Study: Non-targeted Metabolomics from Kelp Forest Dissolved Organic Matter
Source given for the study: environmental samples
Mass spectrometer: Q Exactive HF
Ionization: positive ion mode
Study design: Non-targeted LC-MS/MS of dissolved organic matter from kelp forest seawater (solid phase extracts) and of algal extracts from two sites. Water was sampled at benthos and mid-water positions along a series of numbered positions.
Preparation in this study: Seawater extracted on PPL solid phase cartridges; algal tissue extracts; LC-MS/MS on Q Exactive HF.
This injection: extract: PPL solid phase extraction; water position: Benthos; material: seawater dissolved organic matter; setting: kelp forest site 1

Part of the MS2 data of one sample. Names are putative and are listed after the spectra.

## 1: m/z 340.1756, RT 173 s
88.040:100[C3H6NO2+] 340.172:38 203.107:25[C13H15O2+] 74.097:21[C4H12N+] 80.050:18[C5H6N+] 175.112:17[C12H15O+] 280.155:16[C15H22NO4+ loss of C2H4O2] 202.123:15[C13H16NO+] 95.086:15[C7H11+] 179.107:8[C11H15O2+] 140.070:8[C7H10NO2+] 230.117:7[C14H16NO2+] 70.066:7[C4H8N+] 220.134:7[C13H18NO2+] 262.144:5[C15H20NO3+ loss of C2H6O3] 207.139:5[C13H19O2+] 248.129:5[C14H18NO3+ loss of C3H8O3] 119.086:5[C9H11+] 322.130:5 147.081:5[C10H11O+] 60.045:5[C2H6NO+] 133.102:5[C10H13+] 322.167:4 206.118:4[C12H16NO2+] 234.113:4[C13H16NO3+] 141.092:4 266.176:4 99.044:4 290.103:4 123.081:4 161.096:4 166.087:3 262.108:3 185.095:3 216.102:3 101.060:3
## 2: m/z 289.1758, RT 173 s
86.097:100[C5H12N+] 146.118:43[C7H16NO2+] 84.045:40[C4H6NO+] 144.066:13[C6H10NO3+] 212.128:7[C11H18NO3+ loss of C2H7NO2] 272.149:7 116.071:5[C5H10NO2+] 184.133:3 156.066:3 257.128:3 257.092:2 69.071:2
## 3: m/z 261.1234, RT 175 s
261.124:100[C14H17N2O3+ precursor] 188.094:18[C11H12N2O+•] 187.087:16[C11H11N2O+ loss of C3H6O2] 229.098:6[C13H13N2O2+ loss of CH4O] 99.045:6[C5H7O2+] 161.071:5[C9H9N2O+] 201.102:5[C12H13N2O+ loss of C2H4O2] 100.048:3 243.075:3 173.096:3[C12H13O+ loss of C2H4N2O2] 215.107:3 233.127:2 160.100:2[C10H12N2+•] 145.101:2[C11H13+] 159.093:2[C10H11N2+] 159.080:2[C11H11O+] 159.116:2[C12H15+] 131.086:2[C10H11+] 243.111:1 187.110:1 157.101:1[C12H13+] 169.100:1 229.134:1 143.085:1[C11H11+] 145.065:1[C10H9O+] 83.050:1[C5H7O+] 173.110:1 105.070:1[C8H9+] 161.096:1[C11H13O+] 201.123:1 183.081:1[C13H11O+ loss of CH6N2O2] 171.081:1[C12H11O+ loss of C2H6N2O2] 175.088:1 191.106:1 71.049:1[C4H7O+] 135.081:1[C9H11O+]
## 4: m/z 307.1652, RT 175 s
289.155:100[C16H21N2O3+ loss of H2O] 307.166:82[C16H23N2O4+ precursor] 275.139:18[C15H19N2O3+ loss of CH4O] 229.134:16[C14H17N2O+ loss of C2H6O3] 275.102:9 257.127:8 230.082:7[C13H12NO3+ loss of C3H11NO] 216.124:7[C10H18NO4+ loss of C6H5N] 215.118:6[C13H15N2O+ loss of C3H8O3] 247.107:6 247.144:5[C14H19N2O2+ loss of C2H4O2] 289.117:5 173.096:5[C12H13O+] 261.160:4[C15H21N2O2+ loss of CH2O2] 202.087:4 159.081:4 187.112:4 131.086:4 201.091:3 157.101:3 159.117:3 124.077:3 248.091:3 105.070:3 279.134:3 261.116:3 145.065:3 147.081:2 250.108:2 175.075:2 99.045:2 119.086:2 145.102:2 83.050:2 127.039:2 163.076:2
## 5: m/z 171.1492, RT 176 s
89.071:100[C3H9N2O+ loss of C6H10] 171.150:88[C9H19N2O+ precursor] 72.045:87[C3H6NO+ loss of C6H13N] 83.086:27[C6H11+ loss of C3H8N2O] 71.050:27[C4H7O+] 148.977:25 111.081:23[C7H11O+ loss of C2H8N2] 111.044:22 55.055:14[C4H7+] 97.065:12[C6H9O+ loss of C3H10N2] 139.040:12 156.093:11 143.086:11 93.070:11[C7H9+ loss of C2H10N2O] 139.076:10 67.055:10[C5H7+] 125.096:9[C8H13O+ loss of CH6N2] 153.091:9 83.050:9[C5H7O+ loss of C4H12N2] 97.029:8 69.070:8[C5H9+] 125.060:8 130.967:8 85.065:7[C5H9O+ loss of C4H10N2] 107.951:7 107.086:6[C8H11+ loss of CH8N2O] 79.055:6[C6H7+ loss of C3H12N2O] 128.062:6 89.940:6 81.070:6[C6H9+ loss of C3H10N2O] 100.113:5[C6H14N+ loss of C3H5NO] 55.019:5[C3H3O+] 153.055:5 125.961:4 109.101:4[C8H13+ loss of CH6N2O] 71.930:3
## 6: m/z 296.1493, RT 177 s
264.123:100[C14H18NO4+ loss of CH4O] 296.149:88[C15H22NO5+ precursor] 232.097:53[C13H14NO3+ loss of C2H8O2] 204.102:37[C12H14NO2+ loss of C3H8O3] 190.086:15[C11H12NO2+] 278.140:14[C15H20NO4+ loss of H2O] 218.118:14[C13H16NO2+ loss of C2H6O3] 278.103:12 264.088:12 236.127:10 246.113:9[C14H16NO3+ loss of CH6O2] 219.861:9 222.149:9[C13H20NO2+ loss of C2H2O3] 74.097:9[C4H12N+] 282.097:9 218.081:8[C12H12NO3+ loss of C3H10O2] 136.076:8[C8H10NO+] 127.039:8[C6H7O3+] 204.066:8 176.071:8[C10H10NO2+] 197.044:8[C9H9O5+ loss of C6H13N] 176.106:8 250.070:7 222.077:6[C11H12NO4+ loss of C4H10O] 236.093:6 124.076:6[C7H10NO+] 162.092:6[C10H12NO+] 278.174:6 222.112:6 190.123:6[C12H16NO+] 188.106:6 166.086:6[C9H12NO2+] 208.098:5[C11H14NO3+ loss of C4H8O2] 236.166:5 163.076:5[C10H11O2+] 133.101:5[C10H13+]
## 7: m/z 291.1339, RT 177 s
291.134:100[C15H19N2O4+ precursor] 273.123:91[C15H17N2O3+ loss of H2O] 241.097:55[C14H13N2O2+ loss of CH6O2] 231.113:32[C13H15N2O2+ loss of C2H4O2] 245.127:7 213.105:7 226.074:6 198.078:5 259.107:5 185.096:4 124.076:3 218.754:3 246.112:3 142.032:3 143.085:3 258.100:3 136.075:3 119.086:3 161.096:2 274.107:2 144.081:2 273.151:2 171.081:2 157.100:2 131.086:2 159.080:2 145.101:2 175.075:2 171.117:2 173.097:2 214.109:2 138.092:2 259.072:2 231.075:2
## 8: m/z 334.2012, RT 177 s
334.201:100[C19H28NO4+ precursor] 316.192:16[C19H26NO3+ loss of H2O] 176.143:5[C12H18N+] 74.097:5[C4H12N+] 235.109:5 175.087:5 84.081:4[C5H10N+] 124.112:3[C8H14N+] 220.132:3 316.122:2 72.081:2[C4H10N+] 70.066:1[C4H8N+] 274.115:1 120.081:1[C8H10N+] 178.085:1 303.317:1 110.060:1[C6H8NO+] 274.181:1[C17H24NO2+ loss of C2H4O2] 302.151:1 157.101:1[C12H13+] 288.125:1 214.087:1 242.117:1 138.055:1[C7H8NO2+] 217.100:1 234.149:1[C14H20NO2+] 105.070:1[C8H9+] 270.150:1[C17H20NO2+ loss of C2H8O2] 257.127:1 317.113:1 125.060:1[C7H9O2+] 95.085:1[C7H11+] 96.045:1[C5H6NO+] 316.156:1 188.142:1 134.097:1[C9H12N+]
## 9: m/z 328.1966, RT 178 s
117.055:100[C5H9O3+] 89.060:33[C4H9O2+] 59.050:27[C3H7O+] 133.086:12[C6H13O3+] 161.081:5[C7H13O4+] 87.045:4 177.112:3
## 10: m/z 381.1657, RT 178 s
156.081:100[C11H10N+] 244.097:63[C14H14NO3+] 243.114:57[C14H15N2O2+] 164.071:54[C9H10NO2+] 144.081:47[C10H10N+] 202.087:39[C12H12NO2+] 258.113:33[C15H16NO3+] 184.076:31[C12H10NO+] 170.060:31[C11H8NO+] 196.097:30[C10H14NO3+] 276.123:29[C15H18NO4+] 216.102:28[C13H14NO2+] 130.065:24[C9H8N+] 174.091:20[C11H12NO+] 346.128:20 294.133:19[C15H20NO5+ loss of C3H5NO2] 182.061:18[C12H8NO+] 364.138:18 261.124:16[C14H17N2O3+] 160.076:16[C10H10NO+] 183.093:15[C12H11N2+] 349.140:14[C17H21N2O6+ loss of CH4O] 212.072:14 363.155:12 85.029:11[C4H5O2+] 198.092:10[C13H12NO+] 132.081:10[C9H10N+] 74.097:10[C4H12N+] 103.039:10[C4H7O3+] 345.142:9 289.115:9 168.081:9[C12H10N+] 268.097:9[C16H14NO3+] 168.065:8[C8H10NO3+] 219.112:8[C12H15N2O2+] 285.122:8
## 11: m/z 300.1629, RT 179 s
154.123:100[C9H16NO+] 198.113:82[C10H16NO3+] 272.168:82[C14H26NO2S+ loss of CO] 300.162:65[C15H26NO3S+ precursor] 121.065:11[C8H9O+] 80.050:7[C5H6N+] 224.164:6[C13H22NO2+ loss of C2H4OS] 180.102:6[C10H14NO2+] 130.050:6[C5H8NO3+] 152.107:5[C9H14NO+] 74.097:5[C4H12N+] 272.202:4 156.065:3 208.096:3 252.160:3 86.097:3 109.101:3 254.156:3 128.071:3 256.206:3 131.050:3 84.045:3 94.065:2 103.058:2 188.143:2 59.050:2 222.077:2 70.066:2 240.085:2 114.092:2 196.099:2 145.102:2
## 12: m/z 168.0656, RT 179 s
69.071:100[C5H9+ loss of C3HNO3] 140.071:63[C7H10NO2+ loss of CO] 112.076:20[C6H10NO+ loss of C2O2] 168.065:15[C8H10NO3+ precursor] 70.066:15[C4H8N+ loss of C4H2O3] 95.050:8[C6H7O+ loss of C2H3NO2] 116.966:8 97.065:7[C6H9O+ loss of C2HNO2] 139.982:7 123.044:3
## 13: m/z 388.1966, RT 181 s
80.050:100[C5H6N+] 74.097:88[C4H12N+] 89.060:65[C4H9O2+] 140.071:58[C7H10NO2+] 370.186:38[C18H28NO7+ loss of H2O] 310.164:38 352.176:32[C18H26NO6+ loss of 2 H2O] 232.133:28 133.086:28[C6H13O3+] 292.154:27[C16H22NO4+ loss of C2H8O4] 200.107:22[C13H14NO+] 86.097:20[C5H12N+] 144.081:19[C10H10N+] 88.040:17[C3H6NO2+] 260.128:17[C15H18NO3+] 250.144:16[C14H20NO3+] 328.175:16 172.112:15[C12H14N+] 278.138:15 102.055:14[C4H8NO2+] 218.118:13 101.060:12[C5H9O2+] 126.055:12[C6H8NO2+] 173.097:11[C12H13O+] 72.081:10[C4H10N+] 204.102:10[C12H14NO2+] 264.123:10 93.070:9[C7H9+] 70.066:9[C4H8N+] 176.093:9[C7H14NO4+] 203.106:9 166.085:9 108.045:9[C6H6NO+] 177.113:8[C8H17O4+] 111.080:8[C7H11O+] 84.045:8[C4H6NO+]
## 14: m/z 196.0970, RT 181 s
196.097:100[C10H14NO3+ precursor] 164.071:32[C9H10NO2+ loss of CH4O] 136.076:19[C8H10NO+ loss of C2H4O2] 122.060:14[C7H8NO+ loss of C3H6O2] 172.993:6 123.068:5[C7H9NO+•] 108.081:4[C7H10N+ loss of C3H4O3] 136.039:4[C7H6NO2+ loss of C3H8O] 94.065:3[C6H8N+] 178.051:2 154.050:2[C7H8NO3+ loss of C3H6] 150.090:2 93.070:2[C7H9+] 108.089:2 168.065:2[C8H10NO3+ loss of C2H4] 164.033:2 140.071:2[C7H10NO2+ loss of C3H4O] 178.085:2 151.075:2[C9H11O2+ loss of CH3NO] 79.055:2[C6H7+] 107.086:1[C8H11+ loss of C2H3NO3] 154.086:1[C8H12NO2+ loss of C2H2O] 111.044:1[C6H7O2+ loss of C4H7NO] 123.078:1
## 15: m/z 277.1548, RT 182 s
130.086:100[C6H12NO2+] 120.081:49[C8H10N+] 70.066:25[C4H8N+] 277.155:8[C15H21N2O3+ precursor] 245.126:2
## 16: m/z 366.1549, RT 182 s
316.118:100[C17H18NO5+ loss of CH6O2] 274.107:69[C15H16NO4+ loss of C3H8O3] 288.123:32[C16H18NO4+ loss of C2H6O3] 334.128:25[C17H20NO6+ loss of CH4O] 74.097:14[C4H12N+] 304.967:12 348.145:5[C18H22NO6+ loss of H2O] 302.102:4 246.112:3 262.955:3 214.086:3 174.055:3 228.103:3 260.096:3 334.201:3 348.220:2 136.075:2 260.128:2 98.061:2 334.087:2 320.152:2
## 17: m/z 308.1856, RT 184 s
308.185:100[C17H26NO4+ precursor] 234.149:53[C14H20NO2+ loss of C3H6O2] 272.164:17 198.128:15[C14H16N+] 276.124:8 204.138:8[C13H18NO+] 216.101:6 216.139:5[C14H18NO+ loss of C3H8O3] 290.173:5 260.165:4[C16H22NO2+ loss of CH4O2] 248.129:4[C14H18NO3+ loss of C3H8O] 202.088:4 290.103:4 142.087:3[C7H12NO2+] 186.128:3[C13H16N+] 248.092:3 290.212:3 290.138:3 276.088:3 230.118:3[C14H16NO2+ loss of C3H10O2] 202.124:3[C13H16NO+] 262.180:3[C16H24NO2+ loss of CH2O2] 258.112:3 188.107:3[C12H14NO+] 157.102:2[C12H13+] 70.066:2[C4H8N+] 234.111:2 74.097:2 172.113:2 102.055:2 276.054:2 262.147:2 262.109:2 244.101:2 272.132:2 206.118:2
## 18: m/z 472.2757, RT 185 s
74.097:100 89.060:47[C4H9O2+] 87.045:25[C4H7O2+] 133.086:24[C6H13O3+] 99.045:19[C5H7O2+] 105.978:17 111.044:17[C6H7O2+] 69.034:14[C4H5O+] 144.066:9 57.070:9[C4H9+] 129.055:8[C6H9O3+] 303.338:7 83.050:7[C5H7O+] 424.051:7 84.045:7 145.040:6 70.066:6 86.097:6 155.071:6[C8H11O3+] 211.988:6

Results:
1 (340.1756): Composition C17H26NO6+; not identified further.
2 (289.1758): C13H25N2O5+; most likely C13H24N2O5 as [M+H]+. No structure assigned. Class: Carboxylic acids and derivatives.
Structure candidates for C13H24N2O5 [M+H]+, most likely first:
  COC(=O)C(N)CCC(=O)NC(CC(C)C)C(=O)OC (in silico) (0.13)
  none of these (0.87)
3 (261.1234): Composition C14H17N2O3+; not identified further. Confidence 0.98.
4 (307.1652): C16H23N2O4+; most likely C16H22N2O4 as [M+H]+. No structure assigned.
5 (171.1492): C9H19N2O+; most likely C9H18N2O as [M+H]+. No structure assigned. Confidence 0.98.
6 (296.1493): C15H22NO5+; most likely C15H21NO5 as [M+H]+. No structure assigned.
7 (291.1339): Composition C15H19N2O4+; not identified further.
8 (334.2012): Composition C19H28NO4+; not identified further.
Structure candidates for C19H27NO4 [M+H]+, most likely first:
  Drotebanol, COc1ccc2c(c1OC)C13CCN(C)C(C2)C1(O)CCC(O)C3 (0.23)
  COc1cc2c(cc1OC)C1CC(=O)C(CC(C)(C)O)CN1CC2 (0.05)
  none of these (0.72)
9 (328.1966): C13H30NO8+; most likely C13H26O8 as [M+NH4]+. No structure assigned. Confidence 0.99.
Structure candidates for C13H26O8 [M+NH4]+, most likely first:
  COC(=O)COCCOCCOCCOCCOCCO (0.23)
  none of these (0.77)
10 (381.1657): Ion C18H25N2O7+; neutral C18H24N2O7, RDBE 8; structure open.
11 (300.1629): Best formula C15H25NO3S as [M+H]+; not identified further.
12 (168.0656): Composition C8H10NO3+; not identified further. Confidence 0.99.
13 (388.1966): Tentative composition C18H30NO8+. Confidence 0.78.
14 (196.0970): Composition C10H14NO3+; not identified further. Possibly an in-source product of 10.
15 (277.1548): C15H21N2O3+; most likely C15H20N2O3 as [M+H]+. No structure assigned.
Structure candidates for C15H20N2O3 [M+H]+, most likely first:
  COC(=O)C1CCCN1C(=O)C(N)Cc1ccccc1 (in silico) (0.14)
  none of these (0.86)
16 (366.1549): C18H24NO7+; most likely C18H23NO7 as [M+H]+. No structure assigned.
17 (308.1856): Composition C17H26NO4+; not identified further.
18 (472.2757): Composition C20H42NO11+; not identified further.
